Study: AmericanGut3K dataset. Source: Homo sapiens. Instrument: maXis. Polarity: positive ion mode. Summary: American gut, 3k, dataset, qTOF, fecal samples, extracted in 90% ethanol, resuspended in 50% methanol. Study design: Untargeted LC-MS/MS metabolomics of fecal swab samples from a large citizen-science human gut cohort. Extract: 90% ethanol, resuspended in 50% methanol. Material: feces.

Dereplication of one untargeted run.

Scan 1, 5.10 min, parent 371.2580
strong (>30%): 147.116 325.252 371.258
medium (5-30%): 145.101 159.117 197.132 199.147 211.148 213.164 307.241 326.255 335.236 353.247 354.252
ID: Composition C24H35O3+; not identified further. May be an in-source fragment.
Peak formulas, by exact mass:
- 145.101 = C11H13+
- 147.116 = C11H15+
- 159.117 = C12H15+
- 197.132 = C15H17+
- 199.147 = C15H19+
- 211.148 = C16H19+
- 213.164 = C16H21+
- 307.241 = C23H31+ loss of CH2O2 + H2O
- 325.252 = C23H33O+ loss of CH2O2
- 335.236 = C24H31O+ loss of 2 H2O
- 353.247 = C24H33O2+ loss of H2O
- 371.258 = C24H35O3+ (precursor)

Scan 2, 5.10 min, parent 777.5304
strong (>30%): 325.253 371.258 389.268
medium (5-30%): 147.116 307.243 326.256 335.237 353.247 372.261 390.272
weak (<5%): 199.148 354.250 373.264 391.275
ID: Composition C48H73O8+; not identified further.
Peak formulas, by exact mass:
- 147.116 = C11H15+
- 307.243 = C23H31+
- 325.253 = C23H33O+
- 335.237 = C24H31O+
- 353.247 = C24H33O2+
- 371.258 = C24H35O3+
- 389.268 = C24H37O4+

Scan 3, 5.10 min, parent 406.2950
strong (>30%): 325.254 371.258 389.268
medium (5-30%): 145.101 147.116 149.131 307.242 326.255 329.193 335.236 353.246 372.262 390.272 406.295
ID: C24H40NO4+; most likely C24H36O4 as [M+NH4]+. No structure assigned. Class: Steroids and steroid derivatives.
Candidates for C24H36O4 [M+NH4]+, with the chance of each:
- 3,12-Diketocholanic acid, CC(CCC(=O)O)C1CCC2C3CCC4CC(=O)CCC4(C)C3CC(=O)C12C: 40%
- 3,7-Diketocholanic acid, CC(CCC(=O)O)C1CCC2C3C(=O)CC4CC(=O)CCC4(C)C3CCC12C: 3%
- other: 57%
Peak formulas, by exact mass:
- 145.101 = C11H13+
- 147.116 = C11H15+
- 307.242 = C23H31+ loss of CH9NO4
- 325.254 = C23H33O+ loss of CH7NO3
- 335.236 = C24H31O+ loss of H9NO3
- 353.246 = C24H33O2+ loss of 2 H2O + NH3
- 371.258 = C24H35O3+ loss of H2O + NH3
- 389.268 = C24H37O4+ loss of NH3
- 406.295 = C24H40NO4+ (precursor)

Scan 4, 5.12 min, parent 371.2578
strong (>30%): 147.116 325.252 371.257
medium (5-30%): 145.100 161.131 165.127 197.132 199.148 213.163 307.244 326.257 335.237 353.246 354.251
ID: Composition C24H35O3+; not identified further. May be an in-source fragment.
Peak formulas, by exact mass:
- 147.116 = C11H15+
- 165.127 = C11H17O+
- 197.132 = C15H17+
- 199.148 = C15H19+
- 213.163 = C16H21+
- 325.252 = C23H33O+ loss of CH2O2
- 335.237 = C24H31O+ loss of 2 H2O
- 353.246 = C24H33O2+ loss of H2O
- 371.257 = C24H35O3+ (precursor)

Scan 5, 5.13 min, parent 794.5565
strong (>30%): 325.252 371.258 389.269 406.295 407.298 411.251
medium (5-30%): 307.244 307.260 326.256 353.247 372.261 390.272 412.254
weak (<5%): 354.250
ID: Composition C48H76NO8+; not identified further. This ion alone may not settle the call.
Peak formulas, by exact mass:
- 325.252 = C23H33O+
- 353.247 = C24H33O2+
- 371.258 = C24H35O3+
- 389.269 = C24H37O4+
- 406.295 = C24H40NO4+
- 411.251 = C26H35O4+

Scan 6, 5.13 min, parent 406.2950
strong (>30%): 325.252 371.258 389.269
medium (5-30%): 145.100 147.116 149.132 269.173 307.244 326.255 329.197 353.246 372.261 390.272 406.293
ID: C24H40NO4+; most likely C24H36O4 as [M+NH4]+. No structure assigned.
Candidates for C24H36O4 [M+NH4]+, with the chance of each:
- 3,12-Diketocholanic acid, CC(CCC(=O)O)C1CCC2C3CCC4CC(=O)CCC4(C)C3CC(=O)C12C: 40%
- 3,7-Diketocholanic acid, CC(CCC(=O)O)C1CCC2C3C(=O)CC4CC(=O)CCC4(C)C3CCC12C: 3%
- other: 57%
Peak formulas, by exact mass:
- 147.116 = C11H15+
- 149.132 = C11H17+
- 269.173 = C15H25O4+
- 325.252 = C23H33O+ loss of CH7NO3
- 353.246 = C24H33O2+ loss of 2 H2O + NH3
- 371.258 = C24H35O3+ loss of H2O + NH3
- 389.269 = C24H37O4+ loss of NH3
- 406.293 = C24H40NO4+ (precursor)

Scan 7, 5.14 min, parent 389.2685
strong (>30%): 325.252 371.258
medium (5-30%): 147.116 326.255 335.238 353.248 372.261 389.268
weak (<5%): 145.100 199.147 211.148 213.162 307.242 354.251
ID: Composition C24H37O4+; not identified further. Class: Steroids and steroid derivatives.
Peak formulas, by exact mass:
- 145.100 = C11H13+
- 147.116 = C11H15+
- 307.242 = C23H31+ loss of CH6O4
- 325.252 = C23H33O+ loss of CH2O2 + H2O
- 335.238 = C24H31O+ loss of 3 H2O
- 353.248 = C24H33O2+ loss of 2 H2O
- 371.258 = C24H35O3+ loss of H2O
- 389.268 = C24H37O4+ (precursor)

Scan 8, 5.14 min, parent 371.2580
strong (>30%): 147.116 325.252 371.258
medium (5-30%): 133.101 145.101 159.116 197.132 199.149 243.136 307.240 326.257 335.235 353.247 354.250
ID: Composition C24H35O3+; not identified further. May be an in-source fragment.
Peak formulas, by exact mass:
- 133.101 = C10H13+
- 145.101 = C11H13+
- 147.116 = C11H15+
- 159.116 = C12H15+
- 197.132 = C15H17+
- 243.136 = C16H19O2+
- 307.240 = C23H31+ loss of CH2O2 + H2O
- 325.252 = C23H33O+ loss of CH2O2
- 335.235 = C24H31O+ loss of 2 H2O
- 353.247 = C24H33O2+ loss of H2O
- 371.258 = C24H35O3+ (precursor)

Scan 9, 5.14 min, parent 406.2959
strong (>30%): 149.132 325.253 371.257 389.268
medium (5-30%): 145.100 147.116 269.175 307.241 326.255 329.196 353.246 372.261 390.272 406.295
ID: Composition C24H40NO4+; not identified further. Class: Steroids and steroid derivatives.
Peak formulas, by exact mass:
- 145.100 = C11H13+
- 147.116 = C11H15+
- 149.132 = C11H17+
- 269.175 = C15H25O4+
- 307.241 = C23H31+ loss of CH9NO4
- 325.253 = C23H33O+ loss of CH7NO3
- 353.246 = C24H33O2+ loss of 2 H2O + NH3
- 371.257 = C24H35O3+ loss of H2O + NH3
- 389.268 = C24H37O4+ loss of NH3
- 406.295 = C24H40NO4+ (precursor)

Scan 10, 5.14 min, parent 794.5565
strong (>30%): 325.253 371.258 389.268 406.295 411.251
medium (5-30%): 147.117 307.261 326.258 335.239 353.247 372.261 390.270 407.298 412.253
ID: Composition C48H76NO8+; not identified further. This ion alone may not settle the call.
Peak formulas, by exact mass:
- 147.117 = C11H15+
- 307.261 = C20H35O2+
- 325.253 = C23H33O+
- 353.247 = C24H33O2+
- 371.258 = C24H35O3+
- 389.268 = C24H37O4+
- 406.295 = C24H40NO4+
- 411.251 = C26H35O4+

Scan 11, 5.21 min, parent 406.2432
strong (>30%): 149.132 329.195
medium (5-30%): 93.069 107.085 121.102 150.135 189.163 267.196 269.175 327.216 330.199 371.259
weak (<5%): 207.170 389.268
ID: C19H36NO8+; most likely C19H32O8 as [M+NH4]+. No structure assigned.
Peak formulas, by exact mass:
- 93.069 = C7H9+
- 107.085 = C8H11+
- 121.102 = C9H13+
- 149.132 = C11H17+
- 189.163 = C14H21+
- 267.196 = C16H27O3+
- 269.175 = C15H25O4+
- 327.216 = C18H31O5+ loss of CH5NO3
- 329.195 = C17H29O6+ loss of C2H7NO2

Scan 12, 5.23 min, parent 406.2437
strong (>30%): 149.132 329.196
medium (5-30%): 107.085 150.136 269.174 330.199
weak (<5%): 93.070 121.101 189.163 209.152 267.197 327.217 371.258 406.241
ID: C19H36NO8+; most likely C19H32O8 as [M+NH4]+. No structure assigned. Class: Carboxylic acids and derivatives.
Peak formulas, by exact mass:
- 93.070 = C7H9+
- 107.085 = C8H11+
- 121.101 = C9H13+
- 149.132 = C11H17+
- 269.174 = C15H25O4+
- 327.217 = C18H31O5+ loss of CH5NO3
- 329.196 = C17H29O6+ loss of C2H7NO2
- 406.241 = C19H36NO8+ (precursor)

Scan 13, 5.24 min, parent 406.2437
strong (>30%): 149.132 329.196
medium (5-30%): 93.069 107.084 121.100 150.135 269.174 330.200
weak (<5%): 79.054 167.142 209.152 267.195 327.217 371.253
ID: C19H36NO8+; most likely C19H32O8 as [M+NH4]+. No structure assigned.
Peak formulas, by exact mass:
- 79.054 = C6H7+
- 93.069 = C7H9+
- 121.100 = C9H13+
- 149.132 = C11H17+
- 209.152 = C13H21O2+
- 269.174 = C15H25O4+
- 329.196 = C17H29O6+ loss of C2H7NO2

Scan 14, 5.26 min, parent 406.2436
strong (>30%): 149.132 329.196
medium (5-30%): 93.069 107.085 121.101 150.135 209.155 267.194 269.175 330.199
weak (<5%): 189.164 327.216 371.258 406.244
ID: C19H36NO8+; most likely C19H32O8 as [M+NH4]+. No structure assigned. Class: Carboxylic acids and derivatives.
Peak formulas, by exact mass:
- 93.069 = C7H9+
- 107.085 = C8H11+
- 121.101 = C9H13+
- 149.132 = C11H17+
- 267.194 = C16H27O3+
- 269.175 = C15H25O4+
- 327.216 = C18H31O5+ loss of CH5NO3
- 329.196 = C17H29O6+ loss of C2H7NO2
- 406.244 = C19H36NO8+ (precursor)

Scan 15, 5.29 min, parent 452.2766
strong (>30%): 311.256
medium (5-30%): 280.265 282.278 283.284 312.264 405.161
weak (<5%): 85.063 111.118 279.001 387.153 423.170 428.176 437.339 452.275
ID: LPE 16:1, C21H42NO7P, [M+H]+; lysophosphatidylethanolamine by its class-specific fragments. The chain is known only by its carbons and double bonds.
Peak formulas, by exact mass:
- 280.265 = C18H34NO+
- 282.278 = C18H36NO+
- 311.256 = C19H35O3+
- 452.275 = C21H43NO7P+ (precursor)

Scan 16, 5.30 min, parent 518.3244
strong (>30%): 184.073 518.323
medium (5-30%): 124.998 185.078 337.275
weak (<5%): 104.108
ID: Fragments are those of a lysophosphatidylcholine. Mass fits LPC 18:3, C26H48NO7P, as [M+H]+.
Peak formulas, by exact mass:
- 184.073 = C5H15NO4P+
- 337.275 = C21H37O3+
- 518.323 = C26H49NO7P+ (precursor)

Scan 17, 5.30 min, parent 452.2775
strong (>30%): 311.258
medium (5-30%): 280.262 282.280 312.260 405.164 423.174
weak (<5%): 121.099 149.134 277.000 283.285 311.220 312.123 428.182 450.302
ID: Fragments are those of a lysophosphatidylethanolamine. Mass fits LPE 16:1, C21H42NO7P, as [M+H]+.
Peak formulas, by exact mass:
- 280.262 = C18H34NO+
- 282.280 = C18H36NO+
- 311.220 = C18H31O4+
- 311.258 = C19H35O3+

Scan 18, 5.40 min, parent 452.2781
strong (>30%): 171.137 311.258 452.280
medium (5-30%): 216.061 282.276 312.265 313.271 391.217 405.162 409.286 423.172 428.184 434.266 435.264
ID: LPE 16:1, C21H42NO7P, [M+H]+; lysophosphatidylethanolamine by its class-specific fragments.
Peak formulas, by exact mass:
- 171.137 = C10H19O2+
- 311.258 = C19H35O3+
- 434.266 = C21H41NO6P+ loss of H2O
- 452.280 = C21H43NO7P+ (precursor)

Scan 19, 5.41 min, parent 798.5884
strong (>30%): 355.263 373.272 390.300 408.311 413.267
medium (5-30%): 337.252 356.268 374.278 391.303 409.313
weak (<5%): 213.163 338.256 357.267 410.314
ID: Composition C48H80NO8+; not identified further. This ion alone may not settle the call.
Peak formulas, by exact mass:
- 337.252 = C24H33O+
- 355.263 = C24H35O2+
- 373.272 = C24H37O3+
- 390.300 = C24H40NO3+
- 408.311 = C24H42NO4+
- 413.267 = C26H37O4+

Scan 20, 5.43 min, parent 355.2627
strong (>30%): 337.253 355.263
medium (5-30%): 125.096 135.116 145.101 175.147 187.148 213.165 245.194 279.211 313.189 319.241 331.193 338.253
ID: Composition C24H35O2+; not identified further. Class: Steroids and steroid derivatives.
Peak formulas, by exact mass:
- 125.096 = C8H13O+
- 135.116 = C10H15+
- 145.101 = C11H13+
- 175.147 = C13H19+
- 187.148 = C14H19+
- 279.211 = C21H27+ loss of C3H8O2
- 319.241 = C24H31+ loss of 2 H2O
- 337.253 = C24H33O+ loss of H2O
- 355.263 = C24H35O2+ (precursor)
